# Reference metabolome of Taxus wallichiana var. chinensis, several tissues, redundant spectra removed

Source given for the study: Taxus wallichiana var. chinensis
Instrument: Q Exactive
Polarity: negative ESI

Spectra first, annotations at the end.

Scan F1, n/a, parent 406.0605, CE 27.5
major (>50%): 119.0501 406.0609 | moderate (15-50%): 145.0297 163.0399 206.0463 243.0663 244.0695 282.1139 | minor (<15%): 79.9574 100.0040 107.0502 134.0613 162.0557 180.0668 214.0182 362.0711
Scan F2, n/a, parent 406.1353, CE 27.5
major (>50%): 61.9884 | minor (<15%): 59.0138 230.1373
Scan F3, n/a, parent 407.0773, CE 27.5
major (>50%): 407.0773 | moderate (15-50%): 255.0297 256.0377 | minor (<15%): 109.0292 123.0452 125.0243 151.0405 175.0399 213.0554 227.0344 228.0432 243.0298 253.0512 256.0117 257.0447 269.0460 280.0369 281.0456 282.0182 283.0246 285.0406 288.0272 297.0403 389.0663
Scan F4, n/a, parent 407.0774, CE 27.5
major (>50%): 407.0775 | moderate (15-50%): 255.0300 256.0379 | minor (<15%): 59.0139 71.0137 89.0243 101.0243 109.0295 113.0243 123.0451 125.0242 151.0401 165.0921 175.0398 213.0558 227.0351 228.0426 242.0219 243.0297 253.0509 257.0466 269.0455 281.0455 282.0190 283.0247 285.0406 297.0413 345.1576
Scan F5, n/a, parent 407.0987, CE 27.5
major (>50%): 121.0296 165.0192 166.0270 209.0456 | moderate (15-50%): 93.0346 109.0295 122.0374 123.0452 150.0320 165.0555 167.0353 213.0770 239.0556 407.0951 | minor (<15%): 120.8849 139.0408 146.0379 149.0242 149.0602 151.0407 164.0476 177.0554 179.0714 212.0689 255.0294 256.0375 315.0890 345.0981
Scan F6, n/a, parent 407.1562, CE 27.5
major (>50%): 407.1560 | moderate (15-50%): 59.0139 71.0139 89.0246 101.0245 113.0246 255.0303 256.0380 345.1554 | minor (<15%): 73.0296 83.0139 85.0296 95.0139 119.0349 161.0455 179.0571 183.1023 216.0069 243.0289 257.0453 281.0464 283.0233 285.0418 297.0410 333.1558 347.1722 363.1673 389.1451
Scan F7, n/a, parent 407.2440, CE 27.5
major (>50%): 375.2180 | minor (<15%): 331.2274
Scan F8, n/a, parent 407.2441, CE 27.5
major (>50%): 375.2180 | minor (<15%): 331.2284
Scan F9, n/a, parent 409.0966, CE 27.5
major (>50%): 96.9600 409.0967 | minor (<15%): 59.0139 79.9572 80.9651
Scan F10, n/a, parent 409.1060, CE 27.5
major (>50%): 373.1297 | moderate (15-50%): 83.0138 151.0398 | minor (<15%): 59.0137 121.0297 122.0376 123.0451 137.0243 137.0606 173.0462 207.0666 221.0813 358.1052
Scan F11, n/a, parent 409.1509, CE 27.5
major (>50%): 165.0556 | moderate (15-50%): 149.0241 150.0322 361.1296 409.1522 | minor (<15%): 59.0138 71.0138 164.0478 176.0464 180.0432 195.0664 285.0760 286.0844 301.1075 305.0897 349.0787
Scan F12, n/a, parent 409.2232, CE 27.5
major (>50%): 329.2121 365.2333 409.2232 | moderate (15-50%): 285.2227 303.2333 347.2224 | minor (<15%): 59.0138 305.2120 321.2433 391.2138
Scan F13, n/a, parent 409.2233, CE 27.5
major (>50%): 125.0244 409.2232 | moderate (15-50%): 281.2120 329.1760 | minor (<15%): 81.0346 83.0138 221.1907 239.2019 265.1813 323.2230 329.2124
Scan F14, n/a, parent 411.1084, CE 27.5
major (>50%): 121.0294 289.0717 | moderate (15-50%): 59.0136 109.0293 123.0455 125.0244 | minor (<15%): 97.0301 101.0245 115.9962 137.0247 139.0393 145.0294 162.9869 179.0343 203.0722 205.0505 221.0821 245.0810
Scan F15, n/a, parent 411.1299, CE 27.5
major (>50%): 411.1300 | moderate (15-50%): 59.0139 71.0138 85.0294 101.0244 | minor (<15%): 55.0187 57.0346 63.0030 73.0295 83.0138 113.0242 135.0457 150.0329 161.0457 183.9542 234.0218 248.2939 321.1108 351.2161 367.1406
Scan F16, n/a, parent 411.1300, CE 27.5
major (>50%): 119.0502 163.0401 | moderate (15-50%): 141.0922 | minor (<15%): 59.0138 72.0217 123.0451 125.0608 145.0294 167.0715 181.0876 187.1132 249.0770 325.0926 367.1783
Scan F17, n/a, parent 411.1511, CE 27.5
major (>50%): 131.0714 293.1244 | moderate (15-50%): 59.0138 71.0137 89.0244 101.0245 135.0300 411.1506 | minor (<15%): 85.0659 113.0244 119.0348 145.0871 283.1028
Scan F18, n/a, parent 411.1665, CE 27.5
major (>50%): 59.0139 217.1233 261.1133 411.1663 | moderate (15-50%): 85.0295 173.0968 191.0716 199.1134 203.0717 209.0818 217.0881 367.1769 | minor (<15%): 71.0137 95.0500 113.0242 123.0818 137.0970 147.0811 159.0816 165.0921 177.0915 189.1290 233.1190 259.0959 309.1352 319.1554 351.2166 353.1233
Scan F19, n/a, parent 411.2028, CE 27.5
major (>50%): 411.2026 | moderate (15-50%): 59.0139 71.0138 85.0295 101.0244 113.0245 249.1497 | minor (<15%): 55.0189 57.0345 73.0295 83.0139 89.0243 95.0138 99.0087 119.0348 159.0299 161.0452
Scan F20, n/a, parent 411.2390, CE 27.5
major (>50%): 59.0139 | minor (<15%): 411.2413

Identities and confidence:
F1 (406.0605): Ion C18H16NO8S-, likely [M-H]- of C18H17NO8S; structure open. Class: Carboxylic acids and derivatives.
Peaks: 100.0040 = C3H2NO3-; 107.0502 = C7H7O-; 119.0501 = C8H7O-; 134.0613 = C8H8NO-; 145.0297 = C9H5O2-; 163.0399 = C9H7O3-; 180.0668 = C9H10NO3-; 206.0463 = C10H8NO4-; 214.0182 = C8H8NO4S-; 243.0663 = C14H11O4-; 282.1139 = C17H16NO3-; 406.0609 = C18H16NO8S- (precursor)
Candidates for C18H17NO8S [M-H]-, with the chance of each: O=C(C=Cc1ccc(O)cc1)NC(Cc1ccc(OS(=O)(=O)O)cc1)C(=O)O (in silico) (0.09); O=C(C=Cc1ccc(OS(=O)(=O)O)cc1)NC(Cc1ccc(O)cc1)C(=O)O (in silico) (0.05); something else (0.86)
F2 (406.1353): Unassigned.
F3 (407.0773): Ion C22H15O8-, likely [M-H]- of C22H16O8; structure open. Class: Flavonoids.
Peaks: 109.0292 = C6H5O2-; 123.0452 = C7H7O2-; 125.0243 = C6H5O3-; 175.0399 = C10H7O3-; 213.0554 = C13H9O3-; 227.0344 = C13H7O4-; 228.0432 = C13H8O4-•; 243.0298 = C13H7O5-; 253.0512 = C15H9O4-; 256.0377 = C14H8O5-•; 269.0460 = C15H9O5-; 281.0456 = C16H9O5-; 285.0406 = C15H9O6-; 297.0403 = C16H9O6-; 407.0773 = C22H15O8- (precursor)
F4 (407.0774): Ion C22H15O8-, likely [M-H]- of C22H16O8; structure open. Class: Flavonoids.
Peaks: 59.0139 = C2H3O2-; 71.0137 = C3H3O2-; 89.0243 = C3H5O3-; 101.0243 = C4H5O3-; 109.0295 = C6H5O2-; 113.0243 = C5H5O3-; 123.0451 = C7H7O2-; 125.0242 = C6H5O3-; 151.0401 = C8H7O3-; 175.0398 = C10H7O3-; 213.0558 = C13H9O3-; 227.0351 = C13H7O4-; 228.0426 = C13H8O4-•; 243.0297 = C13H7O5-; 253.0509 = C15H9O4-; 256.0379 = C14H8O5-•; 257.0466 = C14H9O5-; 269.0455 = C15H9O5-; 281.0455 = C16H9O5-; 285.0406 = C15H9O6-; 297.0413 = C16H9O6-; 407.0775 = C22H15O8- (precursor)
F5 (407.0987): Composition C19H19O10-; not identified further.
Peaks: 93.0346 = C6H5O-; 109.0295 = C6H5O2-; 121.0296 = C7H5O2-; 122.0374 = C7H6O2-•; 123.0452 = C7H7O2-; 139.0408 = C7H7O3-; 149.0242 = C8H5O3-; 149.0602 = C9H9O2-; 150.0320 = C8H6O3-•; 151.0407 = C8H7O3-; 165.0192 = C8H5O4-; 165.0555 = C9H9O3-; 166.0270 = C8H6O4-•; 167.0353 = C8H7O4-; 177.0554 = C10H9O3-; 179.0714 = C10H11O3-; 209.0456 = C10H9O5-; 213.0770 = C10H13O5-; 239.0556 = C11H11O6-; 345.0981 = C18H17O7- loss of CH2O3; 407.0951 = C19H19O10- (precursor)
F6 (407.1562): Composition C17H27O11-; not identified further.
Peaks: 59.0139 = C2H3O2-; 71.0139 = C3H3O2-; 73.0296 = C3H5O2-; 83.0139 = C4H3O2-; 85.0296 = C4H5O2-; 89.0246 = C3H5O3-; 95.0139 = C5H3O2-; 101.0245 = C4H5O3-; 113.0246 = C5H5O3-; 119.0349 = C4H7O4-; 161.0455 = C6H9O5-; 179.0571 = C6H11O6-; 183.1023 = C10H15O3-; 333.1558 = C15H25O8- loss of C2H2O3; 345.1554 = C16H25O8- loss of CH2O3; 363.1673 = C16H27O9- loss of CO2; 389.1451 = C17H25O10- loss of H2O; 407.1560 = C17H27O11- (precursor)
F7 (407.2440): Ion C23H35O6-, likely [M-H]- of C23H36O6; structure open.
Peaks: 331.2274 = C21H31O3- loss of C2H4O3; 375.2180 = C22H31O5- loss of CH4O
F8 (407.2441): Ion C23H35O6-, likely [M-H]- of C23H36O6; structure open.
Peaks: 331.2284 = C21H31O3- loss of C2H4O3; 375.2180 = C22H31O5- loss of CH4O
F9 (409.0966): Formula C19H22O8S ([M-H]-), rings plus double bonds: 9. No structure assigned.
Peaks: 59.0139 = C2H3O2-; 96.9600 = HO4S-; 409.0967 = C19H21O8S- (precursor)
F10 (409.1060): Ion C20H22ClO7-, likely [M+Cl]- of C20H22O7; structure open.
Peaks: 59.0137 = C2H3O2-; 83.0138 = C4H3O2-; 123.0451 = C7H7O2-; 137.0243 = C7H5O3-; 137.0606 = C8H9O2-; 151.0398 = C8H7O3-; 221.0813 = C12H13O4-; 373.1297 = C20H21O7- loss of HCl
Candidates for C20H22O7 [M+Cl]-, with the chance of each: thujaplicatin, COc1cc(CC2COC(=O)C2Cc2cc(O)c(O)c(OC)c2)ccc1O (0.17); COc1cc(CC2COC(=O)C2Cc2ccc(O)c(OC)c2O)ccc1O (0.05); something else (0.78)
F11 (409.1509): Ion C20H25O9-, likely [M-H]- of C20H26O9; structure open.
Peaks: 59.0138 = C2H3O2-; 149.0241 = C8H5O3-; 150.0322 = C8H6O3-•; 164.0478 = C9H8O3-•; 165.0556 = C9H9O3-; 195.0664 = C10H11O4-; 286.0844 = C16H14O5-•; 301.1075 = C17H17O5-; 361.1296 = C19H21O7- loss of CH4O2; 409.1522 = C20H25O9- (precursor)
Candidates for C20H26O9 [M-H]-, with the chance of each: COc1cc(C(O)C(CO)Oc2ccc(C(O)C(O)CO)cc2OC)ccc1O (0.49); something else (0.51)
F12 (409.2232): Ion C22H33O7-, likely [M-H]- of C22H34O7; structure open.
Peaks: 59.0138 = C2H3O2-; 285.2227 = C20H29O-; 303.2333 = C20H31O2-; 305.2120 = C19H29O3-; 321.2433 = C20H33O3- loss of C2O4; 329.2121 = C21H29O3- loss of CH4O4; 347.2224 = C21H31O4- loss of CH2O3; 365.2333 = C21H33O5- loss of CO2; 391.2138 = C22H31O6- loss of H2O; 409.2232 = C22H33O7- (precursor)
Candidates for C22H34O7 [M-H]-, with the chance of each: CCCCCCCCC=CCCC=CC1CC(C(O)(CC(=O)O)C(=O)O)C(=O)O1 (0.07); O=C(O)CCCCCCC=CC(CCCCCCCC(=O)O)C1CC(=O)OC1=O (in silico) (0.05); something else (0.88)
F13 (409.2233): Ion C22H33O7-, likely [M-H]- of C22H34O7; structure open.
Peaks: 81.0346 = C5H5O-; 125.0244 = C6H5O3-; 239.2019 = C15H27O2-; 281.2120 = C17H29O3-; 323.2230 = C19H31O4- loss of C3H2O3; 329.1760 = C20H25O4- loss of C2H8O3; 409.2232 = C22H33O7- (precursor)
F14 (411.1084): Composition C22H19O8-; not identified further. Class: Flavonoids.
Peaks: 59.0136 = C2H3O2-; 97.0301 = C5H5O2-; 101.0245 = C4H5O3-; 109.0293 = C6H5O2-; 121.0294 = C7H5O2-; 123.0455 = C7H7O2-; 125.0244 = C6H5O3-; 137.0247 = C7H5O3-; 139.0393 = C7H7O3-; 145.0294 = C9H5O2-; 179.0343 = C9H7O4-; 203.0722 = C12H11O3-; 205.0505 = C11H9O4-; 221.0821 = C12H13O4-; 289.0717 = C15H13O6-
F15 (411.1299): Ion C19H23O10-, likely [M-H]- of C19H24O10; structure open.
Peaks: 55.0187 = C3H3O-; 57.0346 = C3H5O-; 59.0139 = C2H3O2-; 71.0138 = C3H3O2-; 73.0295 = C3H5O2-; 83.0138 = C4H3O2-; 85.0294 = C4H5O2-; 101.0244 = C4H5O3-; 113.0242 = C5H5O3-; 135.0457 = C8H7O2-; 161.0457 = C6H9O5-; 367.1406 = C18H23O8- loss of CO2; 411.1300 = C19H23O10- (precursor)
F16 (411.1300): Ion C19H23O10-, likely [M-H]- of C19H24O10; structure open.
Peaks: 59.0138 = C2H3O2-; 119.0502 = C8H7O-; 123.0451 = C7H7O2-; 125.0608 = C7H9O2-; 141.0922 = C8H13O2-; 145.0294 = C9H5O2-; 163.0401 = C9H7O3-; 167.0715 = C9H11O3-; 187.1132 = C13H15O-; 249.0770 = C13H13O5-; 325.0926 = C15H17O8- loss of C4H6O2
F17 (411.1511): Tentative composition C16H27O12-.
Peaks: 59.0138 = C2H3O2-; 71.0137 = C3H3O2-; 85.0659 = C5H9O-; 89.0244 = C3H5O3-; 101.0245 = C4H5O3-; 113.0244 = C5H5O3-; 119.0348 = C4H7O4-; 131.0714 = C6H11O3-; 135.0300 = C4H7O5-; 293.1244 = C12H21O8-; 411.1506 = C16H27O12- (precursor)
F18 (411.1665): Ion C20H27O9-, likely [M-H]- of C20H28O9; structure open.
Peaks: 59.0139 = C2H3O2-; 71.0137 = C3H3O2-; 85.0295 = C4H5O2-; 95.0500 = C6H7O-; 113.0242 = C5H5O3-; 123.0818 = C8H11O-; 137.0970 = C9H13O-; 147.0811 = C10H11O-; 159.0816 = C11H11O-; 165.0921 = C10H13O2-; 173.0968 = C12H13O-; 177.0915 = C11H13O2-; 191.0716 = C11H11O3-; 199.1134 = C14H15O-; 203.0717 = C12H11O3-; 209.0818 = C11H13O4-; 217.0881 = C13H13O3-; 217.1233 = C14H17O2-; 233.1190 = C14H17O3-; 261.1133 = C15H17O4-; 309.1352 = C16H21O6-; 319.1554 = C18H23O5- loss of C2H4O4; 367.1769 = C19H27O7- loss of CO2; 411.1663 = C20H27O9- (precursor)
F19 (411.2028): Composition C21H31O8-; not identified further. Class: Prenol lipids.
Peaks: 55.0189 = C3H3O-; 59.0139 = C2H3O2-; 71.0138 = C3H3O2-; 73.0295 = C3H5O2-; 83.0139 = C4H3O2-; 85.0295 = C4H5O2-; 89.0243 = C3H5O3-; 95.0138 = C5H3O2-; 99.0087 = C4H3O3-; 101.0244 = C4H5O3-; 113.0245 = C5H5O3-; 161.0452 = C6H9O5-; 249.1497 = C15H21O3-; 411.2026 = C21H31O8- (precursor)
F20 (411.2390): Ion C22H35O7-, likely [M-H]- of C22H36O7; structure open.
Peaks: 59.0139 = C2H3O2-; 411.2413 = C22H35O7- (precursor)
